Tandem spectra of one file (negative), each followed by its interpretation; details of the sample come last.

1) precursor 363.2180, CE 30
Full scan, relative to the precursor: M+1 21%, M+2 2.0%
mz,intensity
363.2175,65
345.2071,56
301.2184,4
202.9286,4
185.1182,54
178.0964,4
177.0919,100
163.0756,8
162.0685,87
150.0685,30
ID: Ion formula C21H31O5-; adduct and structure open. Estimated probability 1.00. Retention time: 765 s.
Fragment ions: m/z 150.0685 C9H10O2-•; m/z 162.0685 C10H10O2-•; m/z 163.0756 C10H11O2-; m/z 177.0919 C11H13O2- (C10H18O3 lost); m/z 185.1182 C10H17O3- (C11H14O2 lost); m/z 345.2071 C21H29O4- (H2O lost); m/z 363.2175 C21H31O5- (precursor)

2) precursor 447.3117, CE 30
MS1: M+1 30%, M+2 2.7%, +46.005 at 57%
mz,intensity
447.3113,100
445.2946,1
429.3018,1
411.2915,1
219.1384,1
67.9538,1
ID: Likely formula C27H44O5 ([M-H]-, ion C27H43O5-). Estimated probability 0.98. Retention time: 768 s.
Fragment ions: m/z 219.1384 C14H19O2-; m/z 411.2915 C27H39O3- (2 H2O lost); m/z 429.3018 C27H41O4- (H2O lost); m/z 447.3113 C27H43O5- (precursor)
Chance of each structure for C27H44O5 [M-H]-: 7beta,12alpha-Dihydroxy-3-oxo-5beta-cholestan-26-oic acid, CC(CCCC(C)C1CCC2C3C(O)CC4CC(=O)CCC4(C)C3CC(O)C12C)C(=O)O (0.08); 25-deoxyecdysone, CC(C)CCC(O)C(C)C1CCC2(O)C3=CC(=O)C4CC(O)C(O)CC4(C)C3CCC12C (0.03); something else (0.89)

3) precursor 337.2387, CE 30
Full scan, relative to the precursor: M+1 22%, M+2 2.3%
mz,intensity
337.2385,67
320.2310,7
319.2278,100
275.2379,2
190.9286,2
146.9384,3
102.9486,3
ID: Likely formula C20H34O4 ([M-H]-, ion C20H33O4-). Estimated probability 0.98. Retention time: 749 s.
Fragment ions: m/z 319.2278 C20H31O3- (H2O lost); m/z 337.2385 C20H33O4- (precursor)

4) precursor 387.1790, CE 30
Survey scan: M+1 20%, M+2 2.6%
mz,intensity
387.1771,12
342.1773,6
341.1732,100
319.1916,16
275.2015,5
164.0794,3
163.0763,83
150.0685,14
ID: Ion formula C20H28NaO6-; adduct and structure open. Another ion of the same compound would help confirm this. Estimated probability 0.98. Retention time: 763 s.
Fragment ions: m/z 150.0685 C9H10O2-•; m/z 163.0763 C10H11O2-; m/z 275.2015 C18H27O2- (C2HNaO4 lost); m/z 319.1916 C19H27O4- (CHNaO2 lost); m/z 341.1732 C19H26NaO4- (CH2O2 lost); m/z 387.1771 C20H28NaO6- (precursor)

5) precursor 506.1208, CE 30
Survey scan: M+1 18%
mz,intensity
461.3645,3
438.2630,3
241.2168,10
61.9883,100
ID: No annotation. Retention time: 771 s.

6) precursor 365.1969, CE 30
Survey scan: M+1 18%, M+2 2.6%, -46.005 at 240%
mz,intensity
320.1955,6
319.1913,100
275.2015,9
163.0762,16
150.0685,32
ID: Ion formula C20H29O6-; adduct and structure open. Estimated probability 1.00. Retention time: 763 s.
Fragment ions: m/z 150.0685 C9H10O2-•; m/z 163.0762 C10H11O2-; m/z 275.2015 C18H27O2- (C2H2O4 lost); m/z 319.1913 C19H27O4- (CH2O2 lost)

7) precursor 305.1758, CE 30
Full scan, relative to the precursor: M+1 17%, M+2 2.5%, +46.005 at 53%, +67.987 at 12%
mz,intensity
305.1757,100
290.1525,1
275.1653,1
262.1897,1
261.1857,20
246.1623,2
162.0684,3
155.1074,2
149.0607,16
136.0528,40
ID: Ion formula C18H25O4-; adduct and structure open. Estimated probability 1.00. Retention time: 748 s.
Fragment ions: m/z 136.0528 C8H8O2-•; m/z 149.0607 C9H9O2- (C9H16O2 lost); m/z 155.1074 C9H15O2- (C9H10O2 lost); m/z 261.1857 C17H25O2- (CO2 lost); m/z 305.1757 C18H25O4- (precursor)

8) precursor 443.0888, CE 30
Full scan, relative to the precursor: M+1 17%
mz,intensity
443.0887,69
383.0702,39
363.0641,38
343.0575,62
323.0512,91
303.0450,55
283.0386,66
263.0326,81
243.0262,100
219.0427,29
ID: No confident match or formula. Retention time: 746 s.

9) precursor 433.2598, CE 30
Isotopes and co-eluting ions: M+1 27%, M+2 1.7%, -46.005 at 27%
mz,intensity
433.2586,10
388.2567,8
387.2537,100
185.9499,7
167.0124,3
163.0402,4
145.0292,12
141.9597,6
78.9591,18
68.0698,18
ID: Ion formula C25H37O6-; adduct and structure open. Estimated probability 0.98. Retention time: 767 s.
Fragment ions: m/z 145.0292 C9H5O2-; m/z 387.2537 C24H35O4- (CH2O2 lost); m/z 433.2586 C25H37O6- (precursor)

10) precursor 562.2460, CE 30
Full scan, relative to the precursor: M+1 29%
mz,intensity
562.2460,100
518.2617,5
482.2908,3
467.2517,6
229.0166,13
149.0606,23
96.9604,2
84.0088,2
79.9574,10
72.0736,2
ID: Likely formula C27H43NO8S ([M+Na-2H]-, ion C27H41NNaO8S-). Another ion of the same compound would help confirm this. Estimated probability 0.92. Retention time: 771 s.
Fragment ions: m/z 84.0088 C3H2NO2-; m/z 96.9604 HO4S-; m/z 149.0606 C9H9O2-; m/z 467.2517 C24H37NO8-•; m/z 562.2460 C27H41NNaO8S- (precursor)

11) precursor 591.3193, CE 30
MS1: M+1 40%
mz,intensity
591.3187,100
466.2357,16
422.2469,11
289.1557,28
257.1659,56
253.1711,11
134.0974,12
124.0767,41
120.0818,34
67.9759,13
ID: Likely formula C33H44N4O6 ([M-H]-, ion C33H43N4O6-). Likely class: Tetrapyrroles and derivatives. Estimated probability 0.98. Retention time: 753 s.
Fragment ions: m/z 120.0818 C8H10N-; m/z 124.0767 C7H10NO-; m/z 134.0974 C9H12N-; m/z 253.1711 C17H21N2-; m/z 257.1659 C16H21N2O-; m/z 289.1557 C16H21N2O3-; m/z 591.3187 C33H43N4O6- (precursor)
Chance of each structure for C33H44N4O6 [M-H]-: Urobilinogen, CCC1=C(C)C(Cc2[nH]c(Cc3[nH]c(CC4NC(=O)C(C)=C4CC)c(C)c3CCC(=O)O)c(CCC(=O)O)c2C)NC1=O (0.43); CCC1=C(C)C(Cc2[nH]c(Cc3[nH]c(CC4NC(=O)C(CC)=C4C)c(C)c3CCC(=O)O)c(CCC(=O)O)c2C)NC1=O (0.06); something else (0.51)

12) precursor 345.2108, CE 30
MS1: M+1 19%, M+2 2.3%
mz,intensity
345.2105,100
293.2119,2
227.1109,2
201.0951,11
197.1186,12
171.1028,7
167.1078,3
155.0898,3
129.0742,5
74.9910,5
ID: Likely formula C18H34O4S ([M-H]-, ion C18H33O4S-). Estimated probability 0.98. Retention time: 769 s.
Fragment ions: m/z 74.9910 C2H3OS-; m/z 129.0742 C7H13S-; m/z 155.0898 C9H15S- (C9H18O4 lost); m/z 167.1078 C10H15O2- (C8H18O2S lost); m/z 171.1028 C9H15O3- (C9H18OS lost); m/z 197.1186 C11H17O3- (C7H16OS lost); m/z 201.0951 C10H17O2S- (C8H16O2 lost); m/z 227.1109 C12H19O2S- (C6H14O2 lost); m/z 293.2119 C18H29O3- (H4OS lost); m/z 345.2105 C18H33O4S- (precursor)

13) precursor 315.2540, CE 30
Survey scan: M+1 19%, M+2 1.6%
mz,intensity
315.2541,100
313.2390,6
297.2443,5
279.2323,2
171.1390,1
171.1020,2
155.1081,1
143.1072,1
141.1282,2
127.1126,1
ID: [M-H]-, C18H36O4, CCCCCCCCC(O)C(O)CCCCCCCC(=O)O, 9,10-Dihydroxystearic acid [level 2] The spectrum does not place double bonds or branches. Retention time: 778 s.
Fragment ions: m/z 127.1126 C8H15O- (C10H20O3 lost); m/z 141.1282 C9H17O- (C9H18O3 lost); m/z 155.1081 C9H15O2- (C9H20O2 lost); m/z 171.1020 C9H15O3- (C9H20O lost); m/z 171.1390 C10H19O2- (C8H16O2 lost); m/z 279.2323 C18H31O2- (2 H2O lost); m/z 297.2443 C18H33O3- (H2O lost); m/z 315.2541 C18H35O4- (precursor)

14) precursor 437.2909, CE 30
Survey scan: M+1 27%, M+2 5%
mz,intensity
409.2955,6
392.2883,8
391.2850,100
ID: Ion formula C25H41O6-; adduct and structure open. Estimated probability 1.00. Retention time: 747 s.
Fragment ions: m/z 391.2850 C24H39O4- (CH2O2 lost); m/z 409.2955 C24H41O5- (CO lost)

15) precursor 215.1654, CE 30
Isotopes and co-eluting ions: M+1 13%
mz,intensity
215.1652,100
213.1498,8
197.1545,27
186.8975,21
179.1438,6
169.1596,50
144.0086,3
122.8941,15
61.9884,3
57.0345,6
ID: Ion formula C12H23O3-; adduct and structure open. Estimated probability 1.00. Retention time: 749 s.
Fragment ions: m/z 57.0345 C3H5O- (C9H18O2 lost); m/z 169.1596 C11H21O- (CH2O2 lost); m/z 179.1438 C12H19O- (2 H2O lost); m/z 197.1545 C12H21O2- (H2O lost); m/z 215.1652 C12H23O3- (precursor)

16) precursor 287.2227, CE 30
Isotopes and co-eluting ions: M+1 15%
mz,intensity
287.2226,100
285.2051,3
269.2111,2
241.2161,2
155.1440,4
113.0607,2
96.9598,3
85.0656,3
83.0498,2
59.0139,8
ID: Ion formula C16H31O4-; adduct and structure open. Estimated probability 0.95. Retention time: 758 s.
Fragment ions: m/z 59.0139 C2H3O2-; m/z 83.0498 C5H7O-; m/z 85.0656 C5H9O-; m/z 113.0607 C6H9O2- (C10H22O2 lost); m/z 155.1440 C10H19O- (C6H12O3 lost); m/z 287.2226 C16H31O4- (precursor)

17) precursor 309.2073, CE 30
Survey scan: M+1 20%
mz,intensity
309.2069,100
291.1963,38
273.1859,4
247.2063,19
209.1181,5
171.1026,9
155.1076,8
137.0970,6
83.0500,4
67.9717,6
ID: Likely formula C18H30O4 ([M-H]-, ion C18H29O4-). Likely class: Fatty Acyls. Estimated probability 0.95. Retention time: 779 s.
Fragment ions: m/z 83.0500 C5H7O-; m/z 137.0970 C9H13O- (C9H16O3 lost); m/z 155.1076 C9H15O2- (C9H14O2 lost); m/z 171.1026 C9H15O3- (C9H14O lost); m/z 209.1181 C12H17O3- (C6H12O lost); m/z 247.2063 C17H27O- (CH2O3 lost); m/z 273.1859 C18H25O2- (2 H2O lost); m/z 291.1963 C18H27O3- (H2O lost); m/z 309.2069 C18H29O4- (precursor)

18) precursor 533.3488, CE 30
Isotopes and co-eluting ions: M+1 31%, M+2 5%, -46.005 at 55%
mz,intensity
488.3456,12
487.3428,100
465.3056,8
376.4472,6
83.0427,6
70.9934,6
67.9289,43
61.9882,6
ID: Ion formula C31H49O7-; adduct and structure open. Estimated probability 0.99. Retention time: 746 s.
Fragment ions: m/z 487.3428 C30H47O5- (CH2O2 lost)

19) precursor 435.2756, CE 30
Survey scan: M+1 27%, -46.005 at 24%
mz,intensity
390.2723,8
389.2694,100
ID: Ion formula C25H39O6-; adduct and structure open. Estimated probability 1.00. Retention time: 752 s.
Fragment ions: m/z 389.2694 C24H37O4- (CH2O2 lost)

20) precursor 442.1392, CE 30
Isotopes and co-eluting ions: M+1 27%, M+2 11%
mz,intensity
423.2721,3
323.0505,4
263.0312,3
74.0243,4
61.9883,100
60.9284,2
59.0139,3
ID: Unassigned. Retention time: 760 s.

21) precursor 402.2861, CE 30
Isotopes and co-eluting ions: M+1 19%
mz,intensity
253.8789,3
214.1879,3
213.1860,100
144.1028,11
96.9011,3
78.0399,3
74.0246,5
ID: Ion formula C21H40NO6-; adduct and structure open. Estimated probability 0.98. Retention time: 747 s.
Fragment ions: m/z 74.0246 C2H4NO2-; m/z 144.1028 C7H14NO2-; m/z 213.1860 C13H25O2- (C8H15NO4 lost)

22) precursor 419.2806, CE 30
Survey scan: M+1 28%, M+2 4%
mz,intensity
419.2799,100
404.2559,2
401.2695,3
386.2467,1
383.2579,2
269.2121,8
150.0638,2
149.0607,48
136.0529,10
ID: Likely formula C25H40O5 ([M-H]-, ion C25H39O5-). Estimated probability 0.99. Retention time: 772 s.
Fragment ions: m/z 136.0529 C8H8O2-•; m/z 149.0607 C9H9O2-; m/z 269.2121 C16H29O3- (C9H10O2 lost); m/z 401.2695 C25H37O4- (H2O lost); m/z 419.2799 C25H39O5- (precursor)

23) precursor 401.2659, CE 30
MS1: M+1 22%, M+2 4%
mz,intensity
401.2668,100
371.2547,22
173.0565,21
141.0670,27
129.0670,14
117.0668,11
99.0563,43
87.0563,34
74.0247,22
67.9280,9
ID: Likely formula C20H38N2O6 ([M-H]-, ion C20H37N2O6-). Estimated probability 1.00. Retention time: 771 s.
Fragment ions: m/z 74.0247 C2H4NO2-; m/z 87.0563 C3H7N2O-; m/z 99.0563 C4H7N2O-; m/z 117.0668 C4H9N2O2-; m/z 129.0670 C5H9N2O2-; m/z 141.0670 C6H9N2O2-; m/z 173.0565 C6H9N2O4-; m/z 371.2547 C19H35N2O5- (CH2O lost); m/z 401.2668 C20H37N2O6- (precursor)
Chance of each structure for C20H38N2O6 [M-H]-: CCCCCCCCCCCCC(O)CC(=O)NCC(=O)NC(CO)C(=O)O (in silico) (0.12); CC(C)CCCCCCCCCC(O)CC(=O)NCC(=O)NC(CO)C(=O)O (in silico) (0.03); something else (0.85)

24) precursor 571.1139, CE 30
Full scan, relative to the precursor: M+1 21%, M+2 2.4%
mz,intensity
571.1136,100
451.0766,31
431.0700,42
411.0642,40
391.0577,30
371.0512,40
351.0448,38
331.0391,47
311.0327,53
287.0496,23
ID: Unassigned. Retention time: 762 s.

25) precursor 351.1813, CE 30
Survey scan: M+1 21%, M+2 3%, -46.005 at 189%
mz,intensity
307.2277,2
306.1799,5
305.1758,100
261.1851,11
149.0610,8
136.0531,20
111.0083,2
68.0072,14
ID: Ion formula C19H27O6-; adduct and structure open. Estimated probability 0.99. Retention time: 748 s.
Fragment ions: m/z 136.0531 C8H8O2-•; m/z 149.0610 C9H9O2-; m/z 261.1851 C17H25O2- (C2H2O4 lost); m/z 305.1758 C18H25O4- (CH2O2 lost)

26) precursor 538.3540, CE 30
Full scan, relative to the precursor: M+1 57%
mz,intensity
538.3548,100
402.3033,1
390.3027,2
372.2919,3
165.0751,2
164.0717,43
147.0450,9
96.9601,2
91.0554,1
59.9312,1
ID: [M-H]-, C33H49NO5, CC(CCC(=O)NC(Cc1ccccc1)C(=O)O)C1CCC2C3C(O)CC4CC(O)CCC4(C)C3CCC12C, Phenylalanine conjugated chenodeoxycholic acid [level 2] The isomer Phe-HDCA (CC(CCC(=O)NC(Cc1ccccc1)C(=O)O)C1CCC2C3CC(O)C4CC(O)CCC4(C)C3CCC12C) fits about as well. Retention time: 750 s.
Fragment ions: m/z 147.0450 C9H7O2-; m/z 164.0717 C9H10NO2-; m/z 372.2919 C24H38NO2- (C9H10O3 lost); m/z 538.3548 C33H48NO5- (precursor)

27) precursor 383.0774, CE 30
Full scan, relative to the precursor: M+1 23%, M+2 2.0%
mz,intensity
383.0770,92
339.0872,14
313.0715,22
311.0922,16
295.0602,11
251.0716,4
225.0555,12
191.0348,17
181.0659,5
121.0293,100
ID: Likely formula C20H16O8 ([M-H]-, ion C20H15O8-). Estimated probability 0.96. Retention time: 760 s.
Fragment ions: m/z 121.0293 C7H5O2-; m/z 181.0659 C13H9O-; m/z 191.0348 C10H7O4- (C10H8O4 lost); m/z 225.0555 C14H9O3- (C6H6O5 lost); m/z 251.0716 C16H11O3- (C4H4O5 lost); m/z 295.0602 C17H11O5- (C3H4O3 lost); m/z 311.0922 C18H15O5- (C2O3 lost); m/z 313.0715 C17H13O6- (C3H2O2 lost); m/z 339.0872 C19H15O6- (CO2 lost); m/z 383.0770 C20H15O8- (precursor)
Chance of each structure for C20H16O8 [M-H]-: O=C1OCCOC(=O)c2ccc(cc2)C(=O)OCCOC(=O)c2ccc1cc2 (0.34); O=C1OCCOC(=O)c2ccccc2C(=O)OCCOC(=O)c2ccccc21 (0.15); O=C1OCCOC(=O)c2cccc(c2)C(=O)OCCOC(=O)c2cccc1c2 (0.09); something else (0.42)

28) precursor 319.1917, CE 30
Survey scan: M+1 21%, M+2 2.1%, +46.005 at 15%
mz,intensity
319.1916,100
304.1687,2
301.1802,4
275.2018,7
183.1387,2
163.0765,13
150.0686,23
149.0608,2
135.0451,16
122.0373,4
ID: Ion formula C19H27O4-; adduct and structure open. Estimated probability 1.00. Retention time: 762 s.
Fragment ions: m/z 122.0373 C7H6O2-•; m/z 135.0451 C8H7O2- (C11H20O2 lost); m/z 149.0608 C9H9O2- (C10H18O2 lost); m/z 150.0686 C9H10O2-•; m/z 163.0765 C10H11O2- (C9H16O2 lost); m/z 183.1387 C11H19O2- (C8H8O2 lost); m/z 275.2018 C18H27O2- (CO2 lost); m/z 301.1802 C19H25O3- (H2O lost); m/z 319.1916 C19H27O4- (precursor)

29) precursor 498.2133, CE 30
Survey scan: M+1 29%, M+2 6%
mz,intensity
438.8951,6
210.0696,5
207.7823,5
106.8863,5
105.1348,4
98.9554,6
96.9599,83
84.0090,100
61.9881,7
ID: Unassigned. Retention time: 763 s.

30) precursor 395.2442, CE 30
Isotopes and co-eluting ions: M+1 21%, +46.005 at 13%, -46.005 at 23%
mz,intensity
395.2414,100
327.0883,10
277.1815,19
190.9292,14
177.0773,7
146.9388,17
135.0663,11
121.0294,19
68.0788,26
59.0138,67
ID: Ion formula C22H35O6-; adduct and structure open. Estimated probability 1.00. Retention time: 752 s.
Fragment ions: m/z 59.0138 C2H3O2-; m/z 121.0294 C7H5O2-; m/z 135.0663 C5H11O4-; m/z 177.0773 C7H13O5-; m/z 277.1815 C17H25O3- (C5H10O3 lost); m/z 395.2414 C22H35O6- (precursor)

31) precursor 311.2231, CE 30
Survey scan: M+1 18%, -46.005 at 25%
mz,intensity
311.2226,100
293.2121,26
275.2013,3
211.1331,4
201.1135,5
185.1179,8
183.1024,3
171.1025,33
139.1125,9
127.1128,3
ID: Ion formula C18H31O4-; adduct and structure open. Likely class: Fatty Acyls. Estimated probability 1.00. Retention time: 767 s.
Fragment ions: m/z 127.1128 C8H15O- (C10H16O3 lost); m/z 139.1125 C9H15O- (C9H16O3 lost); m/z 171.1025 C9H15O3- (C9H16O lost); m/z 183.1024 C10H15O3- (C8H16O lost); m/z 185.1179 C10H17O3- (C8H14O lost); m/z 201.1135 C10H17O4- (C8H14 lost); m/z 211.1331 C12H19O3- (C6H12O lost); m/z 275.2013 C18H27O2- (2 H2O lost); m/z 293.2121 C18H29O3- (H2O lost); m/z 311.2226 C18H31O4- (precursor)

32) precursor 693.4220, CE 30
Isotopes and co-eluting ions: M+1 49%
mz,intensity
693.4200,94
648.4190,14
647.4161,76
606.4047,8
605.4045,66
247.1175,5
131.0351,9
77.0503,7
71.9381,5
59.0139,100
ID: Ion formula C38H61O11-; adduct and structure open. Estimated probability 0.95. Retention time: 755 s.
Fragment ions: m/z 59.0139 C2H3O2-; m/z 131.0351 C5H7O4-; m/z 605.4045 C35H57O8- (C3H4O3 lost); m/z 647.4161 C37H59O9- (CH2O2 lost); m/z 693.4200 C38H61O11- (precursor)

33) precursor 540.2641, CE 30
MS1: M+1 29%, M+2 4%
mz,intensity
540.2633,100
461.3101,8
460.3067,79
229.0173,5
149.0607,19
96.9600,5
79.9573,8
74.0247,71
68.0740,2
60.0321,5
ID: Likely formula C27H43NO8S ([M-H]-, ion C27H42NO8S-). Likely class: Carboxylic acids and derivatives. Estimated probability 0.99. Retention time: 770 s.
Fragment ions: m/z 74.0247 C2H4NO2-; m/z 96.9600 HO4S-; m/z 149.0607 C9H9O2-; m/z 229.0173 C9H9O5S-; m/z 460.3067 C27H42NO5- (SO3 lost); m/z 540.2633 C27H42NO8S- (precursor)

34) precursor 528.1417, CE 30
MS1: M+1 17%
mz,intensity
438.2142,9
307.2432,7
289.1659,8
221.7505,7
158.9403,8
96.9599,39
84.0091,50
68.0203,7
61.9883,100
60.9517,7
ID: No confident match or formula. Retention time: 767 s.

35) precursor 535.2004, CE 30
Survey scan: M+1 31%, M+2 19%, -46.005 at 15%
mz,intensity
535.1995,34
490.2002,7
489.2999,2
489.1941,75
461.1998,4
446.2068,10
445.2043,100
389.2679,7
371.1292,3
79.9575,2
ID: Not annotated. Retention time: 757 s.

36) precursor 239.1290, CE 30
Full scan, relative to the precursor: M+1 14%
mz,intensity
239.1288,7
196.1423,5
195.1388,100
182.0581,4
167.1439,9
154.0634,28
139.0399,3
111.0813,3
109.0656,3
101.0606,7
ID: Likely formula C13H20O4 ([M-H]-, ion C13H19O4-). Estimated probability 0.99. Retention time: 760 s.
Fragment ions: m/z 101.0606 C5H9O2- (C8H10O2 lost); m/z 154.0634 C8H10O3-•; m/z 167.1439 C11H19O- (C2O3 lost); m/z 195.1388 C12H19O2- (CO2 lost); m/z 239.1288 C13H19O4- (precursor)
Chance of each structure for C13H20O4 [M-H]-: CC(C)CC(=O)C1=C(O)C(CC(C)C)OC1=O (0.07); CC(C)(C)C(=O)C1(O)OC(=O)C=C1C(C)(C)C (in silico) (0.07); something else (0.86)

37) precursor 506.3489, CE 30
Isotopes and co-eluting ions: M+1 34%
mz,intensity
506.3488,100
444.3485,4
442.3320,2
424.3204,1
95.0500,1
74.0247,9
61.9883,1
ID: Likely formula C29H49NO6 ([M-H]-, ion C29H48NO6-). Estimated probability 0.75. Retention time: 750 s.
Fragment ions: m/z 74.0247 C2H4NO2-; m/z 95.0500 C6H7O-; m/z 424.3204 C28H42NO2- (CH6O4 lost); m/z 442.3320 C28H44NO3- (CH2O2 + H2O lost); m/z 444.3485 C28H46NO3- (CH2O3 lost); m/z 506.3488 C29H48NO6- (precursor)

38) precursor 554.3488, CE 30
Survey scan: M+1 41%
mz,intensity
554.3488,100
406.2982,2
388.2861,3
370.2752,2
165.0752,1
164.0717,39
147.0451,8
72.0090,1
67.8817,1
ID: [M-H]- of Phe-CA (C33H49NO6); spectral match. CC(CCC(=O)NC(Cc1ccccc1)C(=O)O)C1CCC2C3C(O)CC4CC(O)CCC4(C)C3CC(O)C12C The spectrum does not separate it from Phe-gMCA (CC(CCC(=O)NC(Cc1ccccc1)C(=O)O)C1CCC2C3C(O)C(O)C4CC(O)CCC4(C)C3CCC12C). Retention time: 750 s.
Fragment ions: m/z 147.0451 C9H7O2-; m/z 164.0717 C9H10NO2-; m/z 370.2752 C24H36NO2- (C9H12O4 lost); m/z 388.2861 C24H38NO3- (C9H10O3 lost); m/z 554.3488 C33H48NO6- (precursor)

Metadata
Acquired on: Thermo Scientific Q Exactive Plus
